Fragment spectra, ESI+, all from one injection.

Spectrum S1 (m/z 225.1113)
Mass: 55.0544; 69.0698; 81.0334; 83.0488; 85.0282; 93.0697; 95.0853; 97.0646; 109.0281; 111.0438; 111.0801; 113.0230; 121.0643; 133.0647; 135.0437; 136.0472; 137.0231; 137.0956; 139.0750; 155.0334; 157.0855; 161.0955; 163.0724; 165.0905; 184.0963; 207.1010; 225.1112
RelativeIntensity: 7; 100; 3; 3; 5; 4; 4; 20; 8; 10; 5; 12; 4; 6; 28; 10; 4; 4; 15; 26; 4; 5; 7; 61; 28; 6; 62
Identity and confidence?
Composition C12H17O4+; not identified further. It comes off at 4.0 min.
Peak formulas, by exact mass: m/z 225.1112 precursor; m/z 207.1010 C12H15O3+ (loss of H2O); m/z 165.0905 C10H13O2+ (loss of C2H4O2); m/z 161.0955 C11H13O+ (loss of CH2O2 + H2O); m/z 155.0334 C7H7O4+ (loss of C5H10); m/z 139.0750 C8H11O2+ (loss of C4H6O2); m/z 137.0231 C7H5O3+ (loss of C5H12O); m/z 135.0437 C8H7O2+ (loss of C4H10O2); m/z 133.0647 C9H9O+ (loss of C3H8O3); m/z 113.0230 C5H5O3+; m/z 111.0801 C7H11O+; m/z 111.0438 C6H7O2+; m/z 109.0281 C6H5O2+; m/z 97.0646 C6H9O+; m/z 95.0853 C7H11+; m/z 93.0697 C7H9+; m/z 85.0282 C4H5O2+; m/z 69.0698 C5H9+; m/z 55.0544 C4H7+

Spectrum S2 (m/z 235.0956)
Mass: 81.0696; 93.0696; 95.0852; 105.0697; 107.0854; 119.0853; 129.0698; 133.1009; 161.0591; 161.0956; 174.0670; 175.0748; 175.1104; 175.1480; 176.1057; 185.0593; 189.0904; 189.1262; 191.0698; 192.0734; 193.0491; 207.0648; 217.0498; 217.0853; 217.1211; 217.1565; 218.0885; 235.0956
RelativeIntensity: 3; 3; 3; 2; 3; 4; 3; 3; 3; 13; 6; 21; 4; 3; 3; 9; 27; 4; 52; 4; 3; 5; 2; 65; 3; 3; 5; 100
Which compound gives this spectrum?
Ion C13H15O4+, likely [M+H]+ of C13H14O4; structure open. It comes off at 4.1 min.
Peak formulas, by exact mass: m/z 235.0956 precursor; m/z 217.0853 C13H13O3+ (loss of H2O); m/z 207.0648 C11H11O4+ (loss of C2H4); m/z 191.0698 C11H11O3+ (loss of C2H4O); m/z 189.0904 C12H13O2+ (loss of CH2O2); m/z 185.0593 C12H9O2+ (loss of CH6O2); m/z 175.0748 C11H11O2+ (loss of C2H4O2); m/z 161.0956 C11H13O+ (loss of C2H2O3); m/z 161.0591 C10H9O2+ (loss of C3H6O2); m/z 133.1009 C10H13+; m/z 129.0698 C10H9+; m/z 119.0853 C9H11+; m/z 95.0852 C7H11+; m/z 81.0696 C6H9+

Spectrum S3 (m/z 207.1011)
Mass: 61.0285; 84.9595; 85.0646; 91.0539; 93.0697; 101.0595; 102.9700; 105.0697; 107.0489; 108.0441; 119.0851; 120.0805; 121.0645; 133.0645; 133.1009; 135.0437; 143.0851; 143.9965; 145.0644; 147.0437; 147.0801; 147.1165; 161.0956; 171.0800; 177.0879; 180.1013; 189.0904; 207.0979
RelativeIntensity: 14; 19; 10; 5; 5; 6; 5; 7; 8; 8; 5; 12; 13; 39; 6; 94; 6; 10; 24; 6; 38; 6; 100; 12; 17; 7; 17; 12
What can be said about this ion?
The ion is best explained as C12H15O3+. It comes off at 4.1 min.
Peak formulas, by exact mass: m/z 189.0904 C12H13O2+ (loss of H2O); m/z 171.0800 C12H11O+ (loss of 2 H2O); m/z 161.0956 C11H13O+ (loss of CH2O2); m/z 147.0801 C10H11O+ (loss of C2H4O2); m/z 147.0437 C9H7O2+ (loss of C3H8O); m/z 145.0644 C10H9O+ (loss of C2H6O2); m/z 143.0851 C11H11+ (loss of CH2O2 + H2O); m/z 135.0437 C8H7O2+ (loss of C4H8O); m/z 133.1009 C10H13+ (loss of C2H2O3); m/z 133.0645 C9H9O+ (loss of C3H6O2); m/z 121.0645 C8H9O+ (loss of C4H6O2); m/z 119.0851 C9H11+ (loss of C3H4O3); m/z 107.0489 C7H7O+; m/z 105.0697 C8H9+; m/z 101.0595 C5H9O2+; m/z 93.0697 C7H9+; m/z 91.0539 C7H7+; m/z 85.0646 C5H9O+; m/z 61.0285 C2H5O2+

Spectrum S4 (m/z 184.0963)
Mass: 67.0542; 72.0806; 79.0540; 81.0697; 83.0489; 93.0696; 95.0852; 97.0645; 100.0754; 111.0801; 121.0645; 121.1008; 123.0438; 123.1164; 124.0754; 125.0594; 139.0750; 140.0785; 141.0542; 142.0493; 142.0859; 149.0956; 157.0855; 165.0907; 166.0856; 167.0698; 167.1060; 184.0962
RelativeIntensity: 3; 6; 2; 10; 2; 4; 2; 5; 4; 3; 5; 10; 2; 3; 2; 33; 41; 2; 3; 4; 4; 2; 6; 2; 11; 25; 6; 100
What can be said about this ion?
Composition C9H14NO3+; not identified further. It comes off at 4.0 min.
Peak formulas, by exact mass: m/z 184.0962 precursor; m/z 167.0698 C9H11O3+ (loss of NH3); m/z 166.0856 C9H12NO2+ (loss of H2O); m/z 157.0855 C8H13O3+ (loss of HCN); m/z 142.0859 C7H12NO2+ (loss of C2H2O); m/z 142.0493 C6H8NO3+ (loss of C3H6); m/z 141.0542 C7H9O3+ (loss of C2H5N); m/z 139.0750 C8H11O2+ (loss of CH3NO); m/z 125.0594 C7H9O2+ (loss of C2H5NO); m/z 124.0754 C7H10NO+ (loss of C2H4O2); m/z 123.0438 C7H7O2+ (loss of C2H7NO); m/z 121.0645 C8H9O+ (loss of CH5NO2); m/z 111.0801 C7H11O+ (loss of C2H3NO2); m/z 100.0754 C5H10NO+ (loss of C4H4O2); m/z 97.0645 C6H9O+ (loss of C3H5NO2); m/z 95.0852 C7H11+ (loss of C2H3NO3); m/z 93.0696 C7H9+ (loss of C2H5NO3); m/z 83.0489 C5H7O+; m/z 81.0697 C6H9+; m/z 79.0540 C6H7+; m/z 72.0806 C4H10N+; m/z 67.0542 C5H7+

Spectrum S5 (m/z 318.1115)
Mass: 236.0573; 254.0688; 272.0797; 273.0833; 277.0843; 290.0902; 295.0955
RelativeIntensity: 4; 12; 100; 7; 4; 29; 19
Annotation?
Not annotated. It comes off at 4.1 min.

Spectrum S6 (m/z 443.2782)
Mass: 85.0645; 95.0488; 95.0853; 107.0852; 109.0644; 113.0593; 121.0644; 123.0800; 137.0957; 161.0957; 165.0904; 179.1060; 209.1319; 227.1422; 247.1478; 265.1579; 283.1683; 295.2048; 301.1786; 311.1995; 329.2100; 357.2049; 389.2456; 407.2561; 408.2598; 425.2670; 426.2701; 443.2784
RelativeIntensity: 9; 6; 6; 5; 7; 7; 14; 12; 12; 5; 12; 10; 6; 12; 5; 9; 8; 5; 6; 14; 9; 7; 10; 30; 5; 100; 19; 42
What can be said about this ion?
Composition C27H39O5+; not identified further. It comes off at 4.1 min.
Peak formulas, by exact mass: m/z 443.2784 precursor; m/z 425.2670 C27H37O4+ (loss of H2O); m/z 407.2561 C27H35O3+ (loss of 2 H2O); m/z 389.2456 C27H33O2+ (loss of 3 H2O); m/z 357.2049 C22H29O4+ (loss of C5H10O); m/z 329.2100 C21H29O3+; m/z 311.1995 C21H27O2+; m/z 301.1786 C19H25O3+; m/z 295.2048 C21H27O+; m/z 283.1683 C19H23O2+; m/z 265.1579 C19H21O+; m/z 227.1422 C16H19O+; m/z 209.1319 C16H17+; m/z 179.1060 C11H15O2+; m/z 165.0904 C10H13O2+; m/z 161.0957 C11H13O+; m/z 137.0957 C9H13O+; m/z 123.0800 C8H11O+; m/z 121.0644 C8H9O+; m/z 113.0593 C6H9O2+; m/z 109.0644 C7H9O+; m/z 107.0852 C8H11+; m/z 95.0853 C7H11+; m/z 95.0488 C6H7O+; m/z 85.0645 C5H9O+

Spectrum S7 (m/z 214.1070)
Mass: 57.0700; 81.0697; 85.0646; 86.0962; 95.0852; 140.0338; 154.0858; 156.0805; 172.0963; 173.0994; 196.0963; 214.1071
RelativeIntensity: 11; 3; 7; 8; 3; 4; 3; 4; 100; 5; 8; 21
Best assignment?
Composition C10H16NO4+; not identified further. It comes off at 4.1 min.
Peak formulas, by exact mass: m/z 214.1071 precursor; m/z 196.0963 C10H14NO3+ (loss of H2O); m/z 172.0963 C8H14NO3+ (loss of C2H2O); m/z 140.0338 C6H6NO3+ (loss of C4H10O); m/z 86.0962 C5H12N+; m/z 85.0646 C5H9O+; m/z 57.0700 C4H9+

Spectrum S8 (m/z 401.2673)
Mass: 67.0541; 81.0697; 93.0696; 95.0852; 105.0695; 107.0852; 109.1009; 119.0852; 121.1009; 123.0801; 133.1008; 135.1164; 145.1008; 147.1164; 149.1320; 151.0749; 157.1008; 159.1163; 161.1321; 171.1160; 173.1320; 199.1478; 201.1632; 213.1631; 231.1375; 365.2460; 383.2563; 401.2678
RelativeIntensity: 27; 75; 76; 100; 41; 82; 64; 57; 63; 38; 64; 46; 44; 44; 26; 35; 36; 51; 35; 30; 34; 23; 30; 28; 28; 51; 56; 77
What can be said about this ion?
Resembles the [M+H]+ spectrum of terpestacin (CC1=CCC2(C)C(=O)C(=O)C(=C(C)CO)C2CCC(C)C(O)CCC(C)=CCC1, m/z 403.2843); the precursor differs by -H2. So [M+H]+ of C25H36O4. Likely change: two fewer hydrogens (one more ring or double bond). The link is tentative. It comes off at 4.1 min.
Peak formulas, by exact mass: m/z 401.2678 precursor; m/z 383.2563 C25H35O3+ (loss of H2O); m/z 365.2460 C25H33O2+ (loss of 2 H2O); m/z 199.1478 C15H19+; m/z 173.1320 C13H17+; m/z 171.1160 C13H15+; m/z 161.1321 C12H17+; m/z 159.1163 C12H15+; m/z 157.1008 C12H13+; m/z 151.0749 C9H11O2+; m/z 149.1320 C11H17+; m/z 147.1164 C11H15+; m/z 145.1008 C11H13+; m/z 135.1164 C10H15+; m/z 133.1008 C10H13+; m/z 123.0801 C8H11O+; m/z 119.0852 C9H11+; m/z 109.1009 C8H13+; m/z 107.0852 C8H11+; m/z 105.0695 C8H9+; m/z 95.0852 C7H11+; m/z 93.0696 C7H9+; m/z 81.0697 C6H9+

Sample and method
Source: Alternaria
Mass spectrometer: Q Exactive
Time: 3 weeks
Method: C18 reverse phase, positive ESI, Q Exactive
Material: fungal culture extract
Extract: ethyl acetate
Study: Chemical and Genetic Fungal Diversity
